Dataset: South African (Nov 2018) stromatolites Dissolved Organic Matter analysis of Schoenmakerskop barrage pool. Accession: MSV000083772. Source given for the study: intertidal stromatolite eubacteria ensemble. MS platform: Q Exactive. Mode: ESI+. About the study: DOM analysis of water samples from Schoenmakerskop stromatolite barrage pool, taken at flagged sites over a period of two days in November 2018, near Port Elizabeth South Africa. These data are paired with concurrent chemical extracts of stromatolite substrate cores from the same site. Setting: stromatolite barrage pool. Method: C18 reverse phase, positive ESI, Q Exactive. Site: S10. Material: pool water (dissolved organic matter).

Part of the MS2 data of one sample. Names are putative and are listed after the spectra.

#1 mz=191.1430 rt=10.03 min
#1 79.0544	3
#2 81.0700	4 = C6H9+ loss of C7H10O
#3 85.0649	8 = C5H9O+ loss of C8H10
#4 91.0542	5 = C7H7+ loss of C6H12O
#5 93.0699	8 = C7H9+ loss of C6H10O
#6 95.0491	4 = C6H7O+ loss of C7H12
#7 95.0855	9 = C7H11+ loss of C6H8O
#8 97.0648	8 = C6H9O+ loss of C7H10
#9 105.0699	16 = C8H9+ loss of C5H10O
#10 107.0855	17 = C8H11+ loss of C5H8O
#11 109.0648	21 = C7H9O+ loss of C6H10
#12 109.1012	18 = C8H13+ loss of C5H6O
#13 117.0698	4
#14 119.0855	8 = C9H11+ loss of C4H8O
#15 121.0648	4 = C8H9O+ loss of C5H10
#16 121.1011	63
#17 123.0803	100 = C8H11O+ loss of C5H8
#18 131.0855	38 = C10H11+ loss of C3H8O
#19 133.1011	30 = C10H13+ loss of C3H6O
#20 135.0803	41 = C9H11O+ loss of C4H8
#21 135.1165	4
#22 145.1011	10 = C11H13+ loss of C2H6O
#23 147.1167	12 = C11H15+ loss of C2H4O
#24 149.0961	12 = C10H13O+ loss of C3H6
#25 149.1324	9 = C11H17+ loss of C2H2O
#26 158.1091	5
#27 173.1324	46 = C13H17+ loss of H2O
#28 191.1429	88 = C13H19O+ precursor
#2 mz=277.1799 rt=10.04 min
#1 79.0544	12 = C6H7+ loss of C11H18O3
#2 81.0700	22 = C6H9+ loss of C11H16O3
#3 85.1013	12 = C6H13+ loss of C11H12O3
#4 89.0597	56
#5 93.0699	28 = C7H9+ loss of C10H16O3
#6 95.0855	22 = C7H11+ loss of C10H14O3
#7 105.0698	12 = C8H9+ loss of C9H16O3
#8 107.0855	25 = C8H11+ loss of C9H14O3
#9 109.0647	11 = C7H9O+ loss of C10H16O2
#10 109.1011	16 = C8H13+ loss of C9H12O3
#11 119.0854	15 = C9H11+ loss of C8H14O3
#12 121.0648	10 = C8H9O+ loss of C9H16O2
#13 121.1011	31
#14 133.0858	11
#15 133.1011	19 = C10H13+ loss of C7H12O3
#16 135.1167	19 = C10H15+ loss of C7H10O3
#17 137.0596	54 = C8H9O2+ loss of C9H16O
#18 145.1011	12 = C11H13+ loss of C6H12O3
#19 147.0439	71 = C9H7O2+ loss of C8H18O
#20 147.1167	15 = C11H15+ loss of C6H10O3
#21 149.0961	10 = C10H13O+ loss of C7H12O2
#22 149.1325	11 = C11H17+ loss of C6H8O3
#23 151.0965	18
#24 157.1011	11 = C12H13+ loss of C5H12O3
#25 159.1168	15 = C12H15+ loss of C5H10O3
#26 161.0960	12 = C11H13O+ loss of C6H12O2
#27 161.1324	10 = C12H17+ loss of C5H8O3
#28 165.0546	100 = C9H9O3+ loss of C8H16
#29 185.1323	11 = C14H17+ loss of C3H8O3
#30 203.1063	26 = C13H15O2+ loss of C4H10O
#31 203.1430	10 = C14H19O+ loss of C3H6O2
#32 221.1172	52 = C13H17O3+ loss of C4H8
#33 245.1535	21 = C16H21O2+ loss of CH4O
#34 259.1694	15 = C17H23O2+ loss of H2O
#35 259.2056	15
#36 277.1801	32 = C17H25O3+ precursor
#3 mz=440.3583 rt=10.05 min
#1 81.0701	5 = C6H9+
#2 85.0650	4
#3 89.0598	3
#4 93.0699	6 = C7H9+
#5 95.0492	4
#6 95.0855	6 = C7H11+
#7 97.1012	5 = C7H13+
#8 99.0440	3
#9 99.0804	3
#10 101.0961	8 = C6H13O+
#11 105.0699	5 = C8H9+
#12 107.0855	6 = C8H11+
#13 109.0648	4
#14 109.1012	6 = C8H13+
#15 115.1117	58 = C7H15O+
#16 117.0909	41 = C6H13O2+
#17 119.0855	5 = C9H11+
#18 121.1011	5
#19 123.1167	3
#20 125.0959	4
#21 131.0853	3
#22 133.1009	5 = C10H13+
#23 135.0802	4
#24 135.1167	3
#25 145.1012	5 = C11H13+
#26 147.1169	4
#27 149.0962	3
#28 159.1170	4
#29 163.1117	3
#30 173.1535	100 = C10H21O2+
#31 175.1328	8 = C9H19O3+
#32 231.1955	8 = C13H27O3+
#33 233.1750	4 = C12H25O4+
#34 423.3311	10 = C22H47O7+ loss of NH3
#4 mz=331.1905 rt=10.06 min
#1 81.0700	9 = C6H9+
#2 85.0649	5 = C5H9O+
#3 93.0699	7 = C7H9+
#4 95.0855	10 = C7H11+
#5 97.0284	100 = C5H5O2+
#6 99.0804	38 = C6H11O+
#7 100.0837	18
#8 105.0699	7 = C8H9+
#9 107.0855	8 = C8H11+
#10 109.0648	4 = C7H9O+
#11 109.1012	13 = C8H13+
#12 111.0440	43 = C6H7O2+
#13 119.0855	7 = C9H11+
#14 121.1011	9
#15 123.1167	8 = C9H15+
#16 131.0854	4 = C10H11+
#17 133.1011	8 = C10H13+ loss of C10H14O4
#18 135.0804	5 = C9H11O+ loss of C11H16O3
#19 135.1167	4 = C10H15+ loss of C10H12O4
#20 137.0960	8 = C9H13O+ loss of C11H14O3
#21 145.1011	9 = C11H13+ loss of C9H14O4
#22 147.1167	6 = C11H15+ loss of C9H12O4
#23 151.1117	11 = C10H15O+ loss of C10H12O3
#24 159.1168	5 = C12H15+ loss of C8H12O4
#25 173.0960	5 = C12H13O+ loss of C8H14O3
#26 175.1479	5 = C13H19+ loss of C7H8O4
#27 191.1429	5 = C13H19O+ loss of C7H8O3
#28 193.1585	10 = C13H21O+ loss of C7H6O3
#29 197.1534	5 = C12H21O2+ loss of C8H6O2
#30 198.1568	9
#31 233.1538	5 = C15H21O2+ loss of C5H6O2
#32 271.1691	4 = C18H23O2+ loss of C2H4O2
#33 278.2195	18
#34 296.2302	13
#35 313.1797	10 = C20H25O3+ loss of H2O
#36 331.1898	23 = C20H27O4+ precursor
#5 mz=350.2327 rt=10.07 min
#1 81.0700	3
#2 95.0491	28 = C6H7O+
#3 97.0284	15 = C5H5O2+
#4 99.0440	60 = C5H7O2+
#5 109.1012	18 = C8H13+
#6 111.0440	75 = C6H7O2+
#7 119.0855	9 = C9H11+
#8 123.1167	8 = C9H15+
#9 135.0803	12 = C9H11O+
#10 147.0803	6 = C10H11O+
#11 151.1117	25 = C10H15O+ loss of C10H17NO3
#12 163.0753	23 = C10H11O2+ loss of C10H21NO2
#13 165.1274	4
#14 175.0752	4
#15 181.0858	81 = C10H13O3+ loss of C10H19NO
#16 191.0701	33 = C11H11O3+ loss of C9H21NO
#17 209.0807	100 = C11H13O4+ loss of C9H19N
#18 217.1587	24 = C15H21O+ loss of C5H11NO3
#19 221.1535	3
#20 227.0913	36
#21 287.2004	3
#22 315.1954	9 = C20H27O3+ loss of H2O + NH3
#23 333.2059	13 = C20H29O4+ loss of NH3
#6 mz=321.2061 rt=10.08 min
#1 81.0700	8 = C6H9+
#2 85.0649	11 = C5H9O+
#3 93.0699	7 = C7H9+
#4 95.0855	9 = C7H11+
#5 97.0284	14 = C5H5O2+
#6 105.0698	4 = C8H9+
#7 107.0855	8 = C8H11+
#8 109.0648	4 = C7H9O+
#9 109.1012	11 = C8H13+
#10 119.0855	6 = C9H11+
#11 121.1011	8
#12 123.0804	4
#13 123.1167	5 = C9H15+ loss of C10H14O4
#14 133.1010	6 = C10H13+ loss of C9H16O4
#15 135.0803	5 = C9H11O+ loss of C10H18O3
#16 135.1167	5 = C10H15+ loss of C9H14O4
#17 145.1011	5 = C11H13+ loss of C8H16O4
#18 147.1168	6 = C11H15+ loss of C8H14O4
#19 151.1117	8 = C10H15O+ loss of C9H14O3
#20 159.1168	4
#21 163.1117	6 = C11H15O+ loss of C8H14O3
#22 173.1324	4
#23 175.1481	4 = C13H19+ loss of C6H10O4
#24 177.1273	5 = C12H17O+ loss of C7H12O3
#25 179.1066	4
#26 191.1429	27 = C13H19O+ loss of C6H10O3
#27 205.1222	6 = C13H17O2+ loss of C6H12O2
#28 219.1380	100 = C14H19O2+ loss of C5H10O2
#29 240.1675	4
#30 265.1080	5
#31 272.1939	4
#32 285.2217	5
#33 289.1800	10 = C18H25O3+ loss of CH4O
#34 303.1960	6 = C19H27O3+ loss of H2O
#35 303.2325	21
#36 321.2065	57 = C19H29O4+ precursor
#7 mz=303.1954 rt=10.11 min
#1 81.0700	10 = C6H9+
#2 93.0698	4
#3 95.0491	7 = C6H7O+
#4 95.0854	6 = C7H11+
#5 99.0440	17 = C5H7O2+
#6 105.0698	4
#7 107.0854	8 = C8H11+ loss of C11H16O3
#8 109.0647	11 = C7H9O+ loss of C12H18O2
#9 109.1011	6 = C8H13+ loss of C11H14O3
#10 119.0854	11 = C9H11+ loss of C10H16O3
#11 121.0647	8 = C8H9O+ loss of C11H18O2
#12 121.1010	5
#13 123.0439	10 = C7H7O2+ loss of C12H20O
#14 123.0802	4 = C8H11O+ loss of C11H16O2
#15 123.1166	11 = C9H15+ loss of C10H12O3
#16 133.1011	5 = C10H13+ loss of C9H14O3
#17 135.0802	18 = C9H11O+ loss of C10H16O2
#18 136.0881	8
#19 137.0959	6 = C9H13O+ loss of C10H14O2
#20 143.0854	5 = C11H11+ loss of C8H16O3
#21 151.1116	86 = C10H15O+ loss of C9H12O2
#22 161.0959	4 = C11H13O+ loss of C8H14O2
#23 165.0909	20 = C10H13O2+ loss of C9H14O
#24 173.1323	4 = C13H17+ loss of C6H10O3
#25 175.1116	4
#26 179.1064	18 = C11H15O2+ loss of C8H12O
#27 187.1115	16 = C13H15O+ loss of C6H12O2
#28 193.1221	24 = C12H17O2+ loss of C7H10O
#29 195.1013	73 = C11H15O3+ loss of C8H12
#30 201.1273	4 = C14H17O+ loss of C5H10O2
#31 209.1168	9 = C12H17O3+ loss of C7H10
#32 213.1272	100 = C15H17O+ loss of C4H10O2
#33 245.1535	10 = C16H21O2+ loss of C3H6O
#34 271.1689	13 = C18H23O2+ loss of CH4O
#35 285.2209	4
#36 303.1951	36 = C19H27O3+ precursor
#8 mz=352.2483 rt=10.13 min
#1 81.0700	6 = C6H9+
#2 85.1012	5 = C6H13+
#3 89.0597	7
#4 95.0491	6 = C6H7O+
#5 95.0855	4 = C7H11+
#6 99.0440	10 = C5H7O2+
#7 107.0855	4 = C8H11+
#8 109.0648	6 = C7H9O+
#9 109.1012	5 = C8H13+
#10 111.0440	4 = C6H7O2+
#11 119.0854	5 = C9H11+
#12 121.1011	4
#13 133.0859	4
#14 135.0803	7 = C9H11O+
#15 147.1168	3
#16 151.1117	59 = C10H15O+
#17 165.0911	12 = C10H13O2+ loss of C10H21NO2
#18 165.1273	4 = C11H17O+ loss of C9H17NO3
#19 179.1066	11 = C11H15O2+ loss of C9H19NO2
#20 182.0894	4
#21 187.1117	12 = C13H15O+ loss of C7H19NO3
#22 193.1222	24 = C12H17O2+ loss of C8H17NO2
#23 195.1017	39 = C11H15O3+ loss of C9H19NO
#24 195.1214	6
#25 209.1168	6 = C12H17O3+ loss of C8H17NO
#26 210.0840	3
#27 211.0860	4
#28 213.1273	64
#29 231.1379	4
#30 245.1536	10
#31 271.1691	15 = C18H23O2+ loss of C2H11NO2
#32 271.2048	3
#33 299.2007	3
#34 303.1955	100 = C19H27O3+ loss of CH7NO
#35 317.2110	6 = C20H29O3+ loss of H2O + NH3
#36 335.2788	5
#9 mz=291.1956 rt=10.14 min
#1 231.1379	14 = C15H19O2+ loss of C3H8O
#2 233.1534	4 = C15H21O2+ loss of C3H6O
#3 249.1847	100 = C16H25O2+ loss of C2H2O
#4 273.1849	3
#5 291.1951	46 = C18H27O3+ precursor
#10 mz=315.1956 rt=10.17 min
#1 81.0700	8 = C6H9+
#2 93.0698	7 = C7H9+
#3 95.0854	11 = C7H11+
#4 105.0698	9 = C8H9+
#5 107.0854	11 = C8H11+
#6 109.1011	11 = C8H13+
#7 119.0855	10 = C9H11+ loss of C11H16O3
#8 121.1011	9
#9 131.0854	9 = C10H11+ loss of C10H16O3
#10 133.1010	11 = C10H13+ loss of C10H14O3
#11 135.0802	10 = C9H11O+ loss of C11H16O2
#12 137.0960	9 = C9H13O+ loss of C11H14O2
#13 145.1011	8 = C11H13+ loss of C9H14O3
#14 147.0803	8 = C10H11O+ loss of C10H16O2
#15 147.1167	9 = C11H15+ loss of C9H12O3
#16 157.1011	9 = C12H13+ loss of C8H14O3
#17 159.0804	9 = C11H11O+ loss of C9H16O2
#18 159.1167	9 = C12H15+ loss of C8H12O3
#19 171.1167	8 = C13H15+ loss of C7H12O3
#20 173.0959	7 = C12H13O+ loss of C8H14O2
#21 173.1324	9 = C13H17+ loss of C7H10O3
#22 185.0960	7 = C13H13O+ loss of C7H14O2
#23 187.1116	86 = C13H15O+ loss of C7H12O2
#24 197.1322	10 = C15H17+ loss of C5H10O3
#25 199.1115	14 = C14H15O+ loss of C6H12O2
#26 213.1272	13 = C15H17O+ loss of C5H10O2
#27 223.1117	7
#28 227.1429	8 = C16H19O+ loss of C4H8O2
#29 229.1950	13 = C17H25+ loss of C3H2O3
#30 231.1378	14 = C15H19O2+ loss of C5H8O
#31 241.1223	7 = C16H17O2+ loss of C4H10O
#32 255.1741	7 = C18H23O+ loss of C2H4O2
#33 269.1897	20 = C19H25O+ loss of CH2O2
#34 279.1743	8 = C20H23O+ loss of 2 H2O
#35 297.1846	35 = C20H25O2+ loss of H2O
#36 315.1951	100 = C20H27O3+ precursor
#11 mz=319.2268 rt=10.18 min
#1 81.0700	46 = C6H9+
#2 85.0648	23 = C5H9O+
#3 93.0698	41 = C7H9+
#4 95.0855	50 = C7H11+
#5 105.0698	36 = C8H9+
#6 107.0855	55 = C8H11+
#7 109.0647	23 = C7H9O+
#8 109.1012	70 = C8H13+
#9 119.0854	52 = C9H11+
#10 121.1011	36
#11 123.1167	19 = C9H15+ loss of C11H16O3
#12 131.0855	18 = C10H11+ loss of C10H20O3
#13 133.1011	34 = C10H13+ loss of C10H18O3
#14 135.0803	24 = C9H11O+ loss of C11H20O2
#15 135.1166	22 = C10H15+ loss of C10H16O3
#16 137.0960	35 = C9H13O+ loss of C11H18O2
#17 145.1011	33 = C11H13+ loss of C9H18O3
#18 147.1167	34 = C11H15+ loss of C9H16O3
#19 149.0961	23 = C10H13O+ loss of C10H18O2
#20 151.1117	22 = C10H15O+ loss of C10H16O2
#21 157.1011	18 = C12H13+ loss of C8H18O3
#22 159.1168	28 = C12H15+ loss of C8H16O3
#23 161.0960	26 = C11H13O+ loss of C9H18O2
#24 163.1117	20 = C11H15O+ loss of C9H16O2
#25 165.1273	19 = C11H17O+ loss of C9H14O2
#26 173.1323	19 = C13H17+ loss of C7H14O3
#27 177.0910	21 = C11H13O2+ loss of C9H18O
#28 189.1273	19 = C13H17O+ loss of C7H14O2
#29 191.1428	30 = C13H19O+ loss of C7H12O2
#30 205.1221	42 = C13H17O2+ loss of C7H14O
#31 227.1429	26
#32 245.1534	50 = C16H21O2+ loss of C4H10O
#33 283.2053	47 = C20H27O+ loss of 2 H2O
#34 287.1638	22
#35 301.2157	100 = C20H29O2+ loss of H2O
#36 319.2262	95 = C20H31O3+ precursor
#12 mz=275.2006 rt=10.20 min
#1 79.0544	25 = C6H7+ loss of C12H20O2
#2 81.0700	23 = C6H9+ loss of C12H18O2
#3 83.0493	18 = C5H7O+ loss of C13H20O
#4 85.0649	40 = C5H9O+ loss of C13H18O
#5 93.0699	23 = C7H9+ loss of C11H18O2
#6 95.0855	30 = C7H11+ loss of C11H16O2
#7 99.0440	23 = C5H7O2+ loss of C13H20
#8 99.0804	22 = C6H11O+ loss of C12H16O
#9 105.0699	31 = C8H9+ loss of C10H18O2
#10 107.0855	32 = C8H11+ loss of C10H16O2
#11 109.1012	32 = C8H13+ loss of C10H14O2
#12 119.0855	47 = C9H11+ loss of C9H16O2
#13 121.1011	47
#14 131.0855	19 = C10H11+ loss of C8H16O2
#15 133.1011	36 = C10H13+ loss of C8H14O2
#16 135.0803	16 = C9H11O+ loss of C9H16O
#17 135.1167	18 = C10H15+ loss of C8H12O2
#18 137.0960	76 = C9H13O+ loss of C9H14O
#19 145.1011	29 = C11H13+ loss of C7H14O2
#20 147.1167	70 = C11H15+ loss of C7H12O2
#21 149.0960	19 = C10H13O+ loss of C8H14O
#22 157.1011	22 = C12H13+ loss of C6H14O2
#23 159.1168	37 = C12H15+ loss of C6H12O2
#24 161.0960	31 = C11H13O+ loss of C7H14O
#25 163.1116	30 = C11H15O+ loss of C7H12O
#26 173.1325	32 = C13H17+ loss of C5H10O2
#27 191.1428	19 = C13H19O+ loss of C5H8O
#28 197.1322	20 = C15H17+ loss of C3H10O2
#29 199.1480	30 = C15H19+ loss of C3H8O2
#30 201.1273	28 = C14H17O+ loss of C4H10O
#31 215.1433	18 = C15H19O+ loss of C3H8O
#32 217.1589	26 = C15H21O+ loss of C3H6O
#33 219.1376	31 = C14H19O2+ loss of C4H8
#34 239.1794	15 = C18H23+ loss of 2 H2O
#35 257.1902	43 = C18H25O+ loss of H2O
#36 275.2009	100 = C18H27O2+ precursor
#13 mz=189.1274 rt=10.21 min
#1 91.0542	1
#2 95.0855	1 = C7H11+ loss of C6H6O
#3 105.0698	2 = C8H9+ loss of C5H8O
#4 107.0855	1
#5 119.0855	23 = C9H11+ loss of C4H6O
#6 131.0852	1
#7 133.1011	3 = C10H13+ loss of C3H4O
#8 143.0856	1 = C11H11+ loss of C2H6O
#9 145.1010	2 = C11H13+ loss of C2H4O
#10 147.0803	1
#11 147.1167	5 = C11H15+ loss of C2H2O
#12 156.0933	5 = C12H12+•
#13 159.1170	1 = C12H15+ loss of CH2O
#14 161.1324	2 = C12H17+ loss of CO
#15 171.1167	16 = C13H15+ loss of H2O
#16 174.1038	1
#17 189.1272	100 = C13H17O+ precursor
#14 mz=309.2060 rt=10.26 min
#1 81.0700	14 = C6H9+
#2 83.0856	10 = C6H11+
#3 85.0285	14 = C4H5O2+
#4 87.0441	11 = C4H7O2+
#5 93.0699	8 = C7H9+
#6 95.0855	16 = C7H11+
#7 105.0699	6 = C8H9+
#8 107.0855	11 = C8H11+
#9 109.0648	6 = C7H9O+
#10 109.1012	13 = C8H13+
#11 115.0389	100 = C5H7O3+ loss of C13H22O
#12 119.0854	9 = C9H11+ loss of C9H18O4
#13 121.1011	10
#14 123.0804	6 = C8H11O+ loss of C10H18O3
#15 123.1167	6 = C9H15+ loss of C9H14O4
#16 133.1011	16 = C10H13+ loss of C8H16O4
#17 135.1165	7 = C10H15+ loss of C8H14O4
#18 137.0598	9 = C8H9O2+ loss of C10H20O2
#19 137.0959	6 = C9H13O+ loss of C9H16O3
#20 147.1167	12 = C11H15+ loss of C7H14O4
#21 161.0960	7 = C11H13O+ loss of C7H16O3
#22 165.0546	11 = C9H9O3+ loss of C9H20O
#23 165.0909	7 = C10H13O2+ loss of C8H16O2
#24 175.1117	24 = C12H15O+ loss of C6H14O3
#25 177.1274	8 = C12H17O+ loss of C6H12O3
#26 179.1066	9 = C11H15O2+ loss of C7H14O2
#27 193.1223	25 = C12H17O2+ loss of C6H12O2
#28 203.1065	11
#29 207.1378	19 = C13H19O2+ loss of C5H10O2
#30 221.1172	65 = C13H17O3+ loss of C5H12O
#31 235.1691	6 = C15H23O2+ loss of C3H6O2
#32 253.1433	26 = C14H21O4+ loss of C4H8
#33 259.1691	6 = C17H23O2+ loss of CH6O2
#34 277.1797	6 = C17H25O3+ loss of CH4O
#35 291.1968	22
#36 309.2056	13 = C18H29O4+ precursor
#15 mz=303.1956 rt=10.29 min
#1 81.0700	7 = C6H9+
#2 93.0699	6 = C7H9+
#3 95.0491	7 = C6H7O+
#4 95.0855	7 = C7H11+
#5 99.0440	13 = C5H7O2+
#6 105.0698	5 = C8H9+ loss of C11H18O3
#7 107.0855	8 = C8H11+ loss of C11H16O3
#8 109.0648	12 = C7H9O+ loss of C12H18O2
#9 109.1011	7 = C8H13+ loss of C11H14O3
#10 119.0855	11 = C9H11+ loss of C10H16O3
#11 121.0647	8 = C8H9O+ loss of C11H18O2
#12 121.1011	8
#13 123.0439	11 = C7H7O2+ loss of C12H20O
#14 123.0803	5 = C8H11O+ loss of C11H16O2
#15 133.1011	5 = C10H13+ loss of C9H14O3
#16 135.0803	18 = C9H11O+ loss of C10H16O2
#17 136.0882	7
#18 137.0959	4 = C9H13O+ loss of C10H14O2
#19 143.0855	5 = C11H11+ loss of C8H16O3
#20 145.1011	5 = C11H13+ loss of C8H14O3
#21 147.1166	5 = C11H15+ loss of C8H12O3
#22 151.1117	81 = C10H15O+ loss of C9H12O2
#23 159.1167	5 = C12H15+ loss of C7H12O3
#24 165.0909	22 = C10H13O2+ loss of C9H14O
#25 165.1273	8 = C11H17O+ loss of C8H10O2
#26 179.1065	18 = C11H15O2+ loss of C8H12O
#27 187.1116	17 = C13H15O+ loss of C6H12O2
#28 193.1221	24 = C12H17O2+ loss of C7H10O
#29 195.1014	73 = C11H15O3+ loss of C8H12
#30 201.1272	6 = C14H17O+ loss of C5H10O2
#31 209.1169	9 = C12H17O3+ loss of C7H10
#32 213.1272	100 = C15H17O+ loss of C4H10O2
#33 245.1535	10 = C16H21O2+ loss of C3H6O
#34 271.1690	14 = C18H23O2+ loss of CH4O
#35 285.2209	6
#36 303.1952	40 = C19H27O3+ precursor
#16 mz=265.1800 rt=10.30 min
#1 81.0700	10 = C6H9+ loss of C10H16O3
#2 85.0648	4 = C5H9O+ loss of C11H16O2
#3 93.0699	8 = C7H9+ loss of C9H16O3
#4 95.0855	11 = C7H11+ loss of C9H14O3
#5 105.0698	6 = C8H9+ loss of C8H16O3
#6 107.0855	9 = C8H11+ loss of C8H14O3
#7 109.1011	7 = C8H13+ loss of C8H12O3
#8 119.0855	8 = C9H11+ loss of C7H14O3
#9 121.1011	16
#10 123.1166	4 = C9H15+ loss of C7H10O3
#11 129.0545	3 = C6H9O3+ loss of C10H16
#12 131.0853	7 = C10H11+ loss of C6H14O3
#13 133.1010	6 = C10H13+ loss of C6H12O3
#14 135.0801	4 = C9H11O+ loss of C7H14O2
#15 135.1166	7 = C10H15+ loss of C6H10O3
#16 145.1011	9 = C11H13+ loss of C5H12O3
#17 147.1166	5 = C11H15+ loss of C5H10O3
#18 149.0960	7 = C10H13O+ loss of C6H12O2
#19 149.1324	4 = C11H17+ loss of C5H8O3
#20 153.0544	5 = C8H9O3+ loss of C8H16
#21 159.1168	10 = C12H15+ loss of C4H10O3
#22 163.1117	6 = C11H15O+ loss of C5H10O2
#23 173.1324	8 = C13H17+ loss of C3H8O3
#24 175.1481	6 = C13H19+ loss of C3H6O3
#25 177.0910	6 = C11H13O2+ loss of C5H12O
#26 187.1479	9 = C14H19+ loss of C2H6O3
#27 189.1636	5 = C14H21+ loss of C2H4O3
#28 191.1067	5 = C12H15O2+ loss of C4H10O
#29 191.1429	6 = C13H19O+ loss of C3H6O2
#30 205.1588	9 = C14H21O+ loss of C2H4O2
#31 209.1169	17 = C12H17O3+ loss of C4H8
#32 229.1950	10
#33 233.1535	27 = C15H21O2+ loss of CH4O
#34 247.1689	6 = C16H23O2+ loss of H2O
#35 247.2053	6
#36 265.1796	100 = C16H25O3+ precursor
#17 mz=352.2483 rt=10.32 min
#1 81.0700	57 = C6H9+
#2 83.0856	27 = C6H11+
#3 85.0649	41 = C5H9O+
#4 89.0598	55
#5 93.0699	44 = C7H9+
#6 95.0492	23 = C6H7O+
#7 95.0855	50 = C7H11+
#8 105.0697	31 = C8H9+
#9 107.0856	50 = C8H11+
#10 109.0648	34 = C7H9O+
#11 109.1012	68 = C8H13+
#12 119.0855	39 = C9H11+
#13 121.1011	35
#14 123.0804	22 = C8H11O+
#15 123.1166	25 = C9H15+
#16 133.1011	43 = C10H13+
#17 135.0802	25 = C9H11O+
#18 135.1168	24 = C10H15+
#19 145.1012	38 = C11H13+
#20 147.1167	35 = C11H15+
#21 151.1117	67 = C10H15O+
#22 157.1011	22 = C12H13+ loss of C8H21NO4
#23 159.1169	39 = C12H15+ loss of C8H19NO4
#24 173.1325	23 = C13H17+ loss of C7H17NO4
#25 185.1535	28 = C11H21O2+ loss of C9H13NO2
#26 193.1219	22 = C12H17O2+ loss of C8H17NO2
#27 195.1014	31 = C11H15O3+ loss of C9H19NO
#28 195.1221	30
#29 213.1274	56
#30 271.1695	22 = C18H23O2+ loss of C2H11NO2
#31 285.1852	24 = C19H25O2+ loss of CH9NO2
#32 303.1954	100 = C19H27O3+ loss of CH7NO
#33 303.2319	30
#34 317.2108	29 = C20H29O3+ loss of H2O + NH3
#35 320.1638	21
#36 335.2216	41 = C20H31O4+ loss of NH3
#18 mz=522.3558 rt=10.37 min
#1 86.0965	15 = C5H12N+
#2 104.1069	68 = C5H14NO+
#3 107.0854	3
#4 124.9997	7 = C2H6O4P+
#5 184.0732	100 = C5H15NO4P+
#6 504.3447	8 = C26H51NO6P+ loss of H2O
#7 522.3563	19 = C26H53NO7P+ precursor

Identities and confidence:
1 (191.1430): Ion formula C13H19O+; adduct and structure open.
2 (277.1799): Ion C17H25O3+, likely [M+H]+ of C17H24O3; structure open.
Candidates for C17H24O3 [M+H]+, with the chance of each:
- 3,5-Di-tert-butyl-4-hydroxycinnamic acid, (E)-, CC(C)(C)c1cc(C=CC(=O)O)cc(C(C)(C)C)c1O: 16%
- other: 84%
3 (440.3583): Ion C22H50NO7+, likely [M+NH4]+ of C22H46O7; structure open.
Candidates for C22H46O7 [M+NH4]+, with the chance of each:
- CCCCOCC(C)OCC(C)OCC(C)OCC(C)OCC(C)OCC(C)O: 24%
- CCCCOC(C)COC(C)COC(C)COC(C)COC(C)COC(C)CO: 7%
- other: 69%
4 (331.1905): Ion formula C20H27O4+; adduct and structure open.
5 (350.2327): Ion C20H32NO4+, likely [M+NH4]+ of C20H28O4; structure open.
6 (321.2061): Ion C19H29O4+, likely [M+H]+ of C19H28O4; structure open.
7 (303.1954): Ion formula C19H27O3+; adduct and structure open.
8 (352.2483): Ion C20H34NO4+, likely [M+NH4]+ of C20H30O4; structure open.
9 (291.1956): Ion formula C18H27O3+; adduct and structure open.
10 (315.1956): Ion formula C20H27O3+; adduct and structure open.
11 (319.2268): Ion formula C20H31O3+; adduct and structure open.
12 (275.2006): Ion formula C18H27O2+; adduct and structure open.
Candidates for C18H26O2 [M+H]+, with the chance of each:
- CC(=O)CCC=C(C)C=CC1C(C)=CC(=O)CC1(C)C: 6%
- CC(=O)C=CC=C(C)C=CC1=C(C)C(O)CCC1(C)C: 4%
- CC(=O)C=CC=C(C)C=CC12OC1(C)CCCC2(C)C: 4%
- other: 86%
13 (189.1274): Ion formula C13H17O+; adduct and structure open.
14 (309.2060): Ion C18H29O4+, likely [M+H]+ of C18H28O4; structure open.
15 (303.1956): Ion formula C19H27O3+; adduct and structure open.
16 (265.1800): Ion formula C16H25O3+; adduct and structure open.
17 (352.2483): Ion C20H34NO4+, likely [M+NH4]+ of C20H30O4; structure open.
18 (522.3558): Fragments are those of a lysophosphatidylcholine. Mass fits LPC 18:1, C26H52NO7P, as [M+H]+.
